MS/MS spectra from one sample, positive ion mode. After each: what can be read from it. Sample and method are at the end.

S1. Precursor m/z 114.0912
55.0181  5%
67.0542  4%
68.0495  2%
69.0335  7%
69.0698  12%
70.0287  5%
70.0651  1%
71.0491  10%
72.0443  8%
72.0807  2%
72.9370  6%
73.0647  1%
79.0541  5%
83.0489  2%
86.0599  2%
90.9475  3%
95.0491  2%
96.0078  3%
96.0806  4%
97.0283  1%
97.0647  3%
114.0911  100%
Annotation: Ion formula C6H12NO+; adduct and structure open. Confidence 1.00. tR 0.3 min.
Peaks: m/z 55.0181 C3H3O+ | m/z 67.0542 C5H7+ | m/z 68.0495 C4H6N+ | m/z 69.0335 C4H5O+ | m/z 69.0698 C5H9+ | m/z 70.0287 C3H4NO+ | m/z 70.0651 C4H8N+ | m/z 71.0491 C4H7O+ | m/z 72.0443 C3H6NO+ | m/z 72.0807 C4H10N+ | m/z 73.0647 C4H9O+ | m/z 79.0541 C6H7+ | m/z 83.0489 C5H7O+ | m/z 86.0599 C4H8NO+ | m/z 96.0806 C6H10N+ | m/z 97.0647 C6H9O+ | m/z 114.0911 precursor

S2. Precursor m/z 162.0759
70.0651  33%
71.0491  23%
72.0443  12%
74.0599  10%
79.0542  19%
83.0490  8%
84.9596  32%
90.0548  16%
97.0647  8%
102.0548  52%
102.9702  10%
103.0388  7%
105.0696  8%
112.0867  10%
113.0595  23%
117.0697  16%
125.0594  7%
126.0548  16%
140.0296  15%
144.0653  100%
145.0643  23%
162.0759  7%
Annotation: C6H12NO4+; most likely C6H11NO4 as [M+H]+. No structure assigned. Confidence 0.87. tR 0.3 min.
Peaks: m/z 70.0651 C4H8N+ | m/z 71.0491 C4H7O+ | m/z 72.0443 C3H6NO+ | m/z 74.0599 C3H8NO+ | m/z 83.0490 C5H7O+ | m/z 90.0548 C3H8NO2+ | m/z 102.0548 C4H8NO2+ | m/z 103.0388 C4H7O3+ | m/z 126.0548 C6H8NO2+ | m/z 144.0653 C6H10NO3+ | m/z 162.0759 precursor

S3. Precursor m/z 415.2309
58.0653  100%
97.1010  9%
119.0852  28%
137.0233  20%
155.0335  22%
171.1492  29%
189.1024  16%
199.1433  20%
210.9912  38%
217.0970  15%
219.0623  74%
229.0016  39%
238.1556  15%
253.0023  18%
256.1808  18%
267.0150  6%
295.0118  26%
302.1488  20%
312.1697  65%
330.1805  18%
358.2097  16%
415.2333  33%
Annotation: [M+H]+ of C22H30N4O4: Tentoxin, CC(C)CC1NC(=O)C(C)N(C)C(=O)CNC(=O)C(=Cc2ccccc2)N(C)C1=O, or an isomer much like it. Confidence 0.91. tR 0.4 min.
Candidates for C22H30N4O4 [M+H]+, with the chance of each: Tentoxin, CC(C)CC1NC(=O)C(C)N(C)C(=O)CNC(=O)C(=Cc2ccccc2)N(C)C1=O, p=0.30 | CCCCC1NC(=O)C(C)N(C)C(=O)CNC(=O)C(=Cc2ccccc2)N(C)C1=O, p=0.04 | CC(C)CC1NC(=O)C(=Cc2ccccc2)N(C)C(=O)CNC(=O)C(C)N(C)C1=O, p=0.04 | CCC(C)C1NC(=O)C(C)N(C)C(=O)CNC(=O)C(=Cc2ccccc2)N(C)C1=O (in silico), p=0.03 | none of these, p=0.59
Peaks: m/z 58.0653 C3H8N+ | m/z 97.1010 C7H13+ | m/z 119.0852 C9H11+ | m/z 137.0233 C7H5O3+ | m/z 155.0335 C7H7O4+ | m/z 171.1492 C9H19N2O+ | m/z 189.1024 C11H13N2O+ | m/z 199.1433 C10H19N2O2+ | m/z 217.0970 C12H13N2O2+ | m/z 238.1556 C14H22O3+• | m/z 256.1808 C16H22N3+ | m/z 302.1488 C16H20N3O3+ | m/z 312.1697 C18H22N3O2+ | m/z 330.1805 C18H24N3O3+ | m/z 415.2333 precursor

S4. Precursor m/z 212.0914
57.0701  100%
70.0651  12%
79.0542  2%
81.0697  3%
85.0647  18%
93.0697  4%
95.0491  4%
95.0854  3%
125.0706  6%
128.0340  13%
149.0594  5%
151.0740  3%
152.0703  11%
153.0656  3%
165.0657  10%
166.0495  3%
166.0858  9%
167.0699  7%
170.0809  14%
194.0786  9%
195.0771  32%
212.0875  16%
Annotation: Ion formula C10H14NO4+; adduct and structure open. Confidence 0.99. tR 0.4 min.
Peaks: m/z 57.0701 C4H9+ | m/z 70.0651 C4H8N+ | m/z 85.0647 C5H9O+ | m/z 128.0340 C5H6NO3+ | m/z 149.0594 C9H9O2+ | m/z 152.0703 C8H10NO2+ | m/z 166.0858 C9H12NO2+ | m/z 167.0699 C9H11O3+ | m/z 170.0809 C8H12NO3+

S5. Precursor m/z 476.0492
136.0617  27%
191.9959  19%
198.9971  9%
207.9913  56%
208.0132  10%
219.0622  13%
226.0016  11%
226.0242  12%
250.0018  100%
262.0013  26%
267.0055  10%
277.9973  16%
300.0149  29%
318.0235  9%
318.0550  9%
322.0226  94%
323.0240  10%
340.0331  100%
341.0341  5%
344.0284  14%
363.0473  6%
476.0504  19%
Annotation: Not annotated. tR 0.4 min.

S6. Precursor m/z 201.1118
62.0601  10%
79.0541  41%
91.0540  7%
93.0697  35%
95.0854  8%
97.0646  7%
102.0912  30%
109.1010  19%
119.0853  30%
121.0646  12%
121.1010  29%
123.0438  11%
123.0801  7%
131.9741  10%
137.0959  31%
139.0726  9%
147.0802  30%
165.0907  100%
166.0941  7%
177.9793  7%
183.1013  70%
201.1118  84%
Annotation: Ion formula C10H17O4+; adduct and structure open. Confidence 1.00. tR 0.4 min.
Peaks: m/z 79.0541 C6H7+ | m/z 91.0540 C7H7+ | m/z 93.0697 C7H9+ | m/z 95.0854 C7H11+ | m/z 97.0646 C6H9O+ | m/z 109.1010 C8H13+ | m/z 119.0853 C9H11+ | m/z 121.0646 C8H9O+ | m/z 121.1010 C9H13+ | m/z 123.0438 C7H7O2+ | m/z 123.0801 C8H11O+ | m/z 137.0959 C9H13O+ | m/z 147.0802 C10H11O+ | m/z 165.0907 C10H13O2+ | m/z 183.1013 C10H15O3+ | m/z 201.1118 precursor

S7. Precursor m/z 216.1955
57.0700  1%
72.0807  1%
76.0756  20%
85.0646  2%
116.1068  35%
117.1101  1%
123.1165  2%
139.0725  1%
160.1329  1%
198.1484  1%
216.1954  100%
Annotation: Level 3: related to the [M+H]+ ion of 4-Hydroxy-1-(2-hydroxyethyl)-2,2,6,6-tetramethylpiperidine, CC1(C)CC(O)CC(C)(C)N1CCO, with +CH2 (+14.0157 Da). Likely C12H25NO2, observed as [M+H]+. Treat the relationship as a lead only. tR 0.5 min.
Peaks: m/z 57.0700 C4H9+ | m/z 72.0807 C4H10N+ | m/z 76.0756 C3H10NO+ | m/z 85.0646 C5H9O+ | m/z 116.1068 C6H14NO+ | m/z 123.1165 C9H15+ | m/z 216.1954 precursor

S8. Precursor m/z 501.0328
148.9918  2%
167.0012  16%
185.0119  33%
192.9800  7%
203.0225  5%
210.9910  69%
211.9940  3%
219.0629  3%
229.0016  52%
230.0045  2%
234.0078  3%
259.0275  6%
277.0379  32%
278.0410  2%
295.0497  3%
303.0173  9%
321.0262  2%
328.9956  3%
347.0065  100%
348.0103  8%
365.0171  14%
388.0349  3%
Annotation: No confident match or formula. tR 0.5 min.

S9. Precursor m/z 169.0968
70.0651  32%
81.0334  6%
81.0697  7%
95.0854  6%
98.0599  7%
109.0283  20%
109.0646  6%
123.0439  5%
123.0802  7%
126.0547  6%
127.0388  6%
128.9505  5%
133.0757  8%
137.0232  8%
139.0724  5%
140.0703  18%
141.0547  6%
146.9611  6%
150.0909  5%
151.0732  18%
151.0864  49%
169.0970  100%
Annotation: Tentative composition C8H13N2O2+. Confidence 0.78. tR 0.5 min.
Peaks: m/z 70.0651 C4H8N+ | m/z 81.0334 C5H5O+ | m/z 81.0697 C6H9+ | m/z 95.0854 C7H11+ | m/z 98.0599 C5H8NO+ | m/z 109.0283 C6H5O2+ | m/z 109.0646 C7H9O+ | m/z 123.0439 C7H7O2+ | m/z 126.0547 C6H8NO2+ | m/z 133.0757 C8H9N2+ | m/z 140.0703 C7H10NO2+ | m/z 151.0864 C8H11N2O+ | m/z 169.0970 precursor

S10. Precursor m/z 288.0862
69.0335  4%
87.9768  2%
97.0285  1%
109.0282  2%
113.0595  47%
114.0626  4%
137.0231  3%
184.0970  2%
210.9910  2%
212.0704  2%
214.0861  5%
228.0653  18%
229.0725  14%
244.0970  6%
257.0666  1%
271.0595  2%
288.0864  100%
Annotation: Ion formula C15H14NO5+; adduct and structure open. Confidence 0.99. tR 0.5 min.
Peaks: m/z 69.0335 C4H5O+ | m/z 109.0282 C6H5O2+ | m/z 113.0595 C6H9O2+ | m/z 137.0231 C7H5O3+ | m/z 212.0704 C13H10NO2+ | m/z 214.0861 C13H12NO2+ | m/z 228.0653 C13H10NO3+ | m/z 229.0725 C13H11NO3+• | m/z 244.0970 C14H14NO3+ | m/z 288.0864 precursor

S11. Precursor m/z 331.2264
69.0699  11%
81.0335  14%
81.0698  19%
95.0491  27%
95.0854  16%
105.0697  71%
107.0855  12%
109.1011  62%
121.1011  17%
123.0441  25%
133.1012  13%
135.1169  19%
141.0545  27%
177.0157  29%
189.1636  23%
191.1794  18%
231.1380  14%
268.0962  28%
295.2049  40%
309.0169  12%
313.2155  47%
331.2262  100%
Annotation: Ion formula C21H31O3+; adduct and structure open. Confidence 1.00. tR 0.5 min.
Peaks: m/z 69.0699 C5H9+ | m/z 81.0335 C5H5O+ | m/z 81.0698 C6H9+ | m/z 95.0491 C6H7O+ | m/z 95.0854 C7H11+ | m/z 105.0697 C8H9+ | m/z 107.0855 C8H11+ | m/z 109.1011 C8H13+ | m/z 121.1011 C9H13+ | m/z 123.0441 C7H7O2+ | m/z 133.1012 C10H13+ | m/z 135.1169 C10H15+ | m/z 141.0545 C7H9O3+ | m/z 189.1636 C14H21+ | m/z 191.1794 C14H23+ | m/z 231.1380 C15H19O2+ | m/z 295.2049 C21H27O+ | m/z 313.2155 C21H29O2+ | m/z 331.2262 precursor

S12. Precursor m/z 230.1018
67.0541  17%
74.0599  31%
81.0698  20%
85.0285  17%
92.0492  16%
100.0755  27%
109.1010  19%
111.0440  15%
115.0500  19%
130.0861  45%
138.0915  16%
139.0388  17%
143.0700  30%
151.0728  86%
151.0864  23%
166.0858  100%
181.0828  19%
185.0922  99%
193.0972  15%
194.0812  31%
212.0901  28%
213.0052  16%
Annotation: Ion formula C10H16NO5+; adduct and structure open. Confidence 0.95. tR 0.5 min.
Peaks: m/z 67.0541 C5H7+ | m/z 74.0599 C3H8NO+ | m/z 81.0698 C6H9+ | m/z 85.0285 C4H5O2+ | m/z 92.0492 C6H6N+ | m/z 100.0755 C5H10NO+ | m/z 109.1010 C8H13+ | m/z 111.0440 C6H7O2+ | m/z 130.0861 C6H12NO2+ | m/z 138.0915 C8H12NO+ | m/z 139.0388 C7H7O3+ | m/z 143.0700 C7H11O3+ | m/z 166.0858 C9H12NO2+ | m/z 194.0812 C10H12NO3+

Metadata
Source: Alternaria
Mass spectrometer: Q Exactive
Study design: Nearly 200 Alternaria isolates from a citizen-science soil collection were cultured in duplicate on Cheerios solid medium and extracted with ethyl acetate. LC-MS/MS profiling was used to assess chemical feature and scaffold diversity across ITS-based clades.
Time: 3 weeks
Material: fungal culture extract
Extract: ethyl acetate
Method: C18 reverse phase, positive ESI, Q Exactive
Data set: Chemical and Genetic Fungal Diversity
Accession: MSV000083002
